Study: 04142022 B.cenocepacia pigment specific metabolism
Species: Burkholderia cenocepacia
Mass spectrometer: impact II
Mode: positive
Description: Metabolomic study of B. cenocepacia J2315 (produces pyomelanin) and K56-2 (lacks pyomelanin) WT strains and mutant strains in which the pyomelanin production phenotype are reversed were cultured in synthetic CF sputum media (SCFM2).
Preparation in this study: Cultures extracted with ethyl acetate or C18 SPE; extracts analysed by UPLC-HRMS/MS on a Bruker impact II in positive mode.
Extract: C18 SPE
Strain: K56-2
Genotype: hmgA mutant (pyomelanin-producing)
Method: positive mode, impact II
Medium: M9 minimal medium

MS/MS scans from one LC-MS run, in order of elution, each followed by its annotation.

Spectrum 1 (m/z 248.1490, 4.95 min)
71.049, 102 "C4H7O+"
86.060, 777 "C4H8NO+"
87.044, 122 "C4H7O2+"
97.100, 47 "C7H13+"
99.080, 112 "C6H11O+"
104.071, 266 "C4H10NO2+"
112.039, 84 "C5H6NO2+"
131.081, 54
132.066, 126 "C5H10NO3+"
150.076, 999 "C5H12NO4+"
151.080, 88
228.160, 172
246.170, 135
248.149, 116 "precursor"
Result: The ion is C11H22NO5+. Likely class: Carboxylic acids and derivatives. Estimated probability 0.99.

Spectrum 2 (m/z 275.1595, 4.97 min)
68.050, 168 "C4H6N+"
70.065, 143 "C4H8N+"
71.049, 36
71.086, 44 "C5H11+"
85.076, 40 "C4H9N2+"
86.060, 530 "C4H8NO+"
98.060, 49 "C5H8NO+"
99.080, 127 "C6H11O+"
113.071, 106 "C5H9N2O+"
114.055, 999 "C5H8NO2+"
115.057, 73
116.070, 134 "C5H10NO2+"
131.081, 781 "C5H11N2O2+"
132.083, 64
134.081, 49 "C5H12NO3+"
144.065, 54 "C6H10NO3+"
159.076, 661 "C6H11N2O3+"
160.078, 82
177.087, 946 "C6H13N2O4+"
178.089, 93
257.149, 33
258.169, 61
275.160, 226 "precursor"
Result: The ion is C12H23N2O5+. Likely class: Carboxylic acids and derivatives. Estimated probability 1.00.

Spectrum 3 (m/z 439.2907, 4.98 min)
70.065, 823 "C4H8N+"
71.069, 38
72.081, 32
86.096, 203 "C5H12N+"
98.060, 52 "C5H8NO+"
116.071, 78 "C5H10NO2+"
126.055, 36
183.149, 279 "C10H19N2O+"
211.144, 287 "C11H19N2O2+"
212.147, 35
229.155, 999 "C11H21N2O3+"
230.158, 131
324.228, 53 "C17H30N3O3+"
326.207, 178 "C16H28N3O4+"
327.210, 36
439.291, 527 "precursor"
Result: C22H39N4O5+; most likely C22H38N4O5 as [M+H]+. No structure assigned. Likely class: Polypeptides. Estimated probability 0.99.
Structure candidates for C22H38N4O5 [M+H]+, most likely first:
- CC(C)CC(N)C(=O)N1CCCC1C(=O)N1CCCC1C(=O)NC(CC(C)C)C(=O)O, p=0.04
- CCC(C)C(NC(=O)C1CCCN1C(=O)C1CCCN1C(=O)C(N)CC(C)C)C(=O)O (in silico), p=0.04
- CCC(C)C(N)C(=O)N1CCCC1C(=O)N1CCCC1C(=O)NC(C(=O)O)C(C)CC (in silico), p=0.03
- CCC(C)C(N)C(=O)N1CCCC1C(=O)N1CCCC1C(=O)NC(CC(C)C)C(=O)O (in silico), p=0.03
- something else, p=0.86
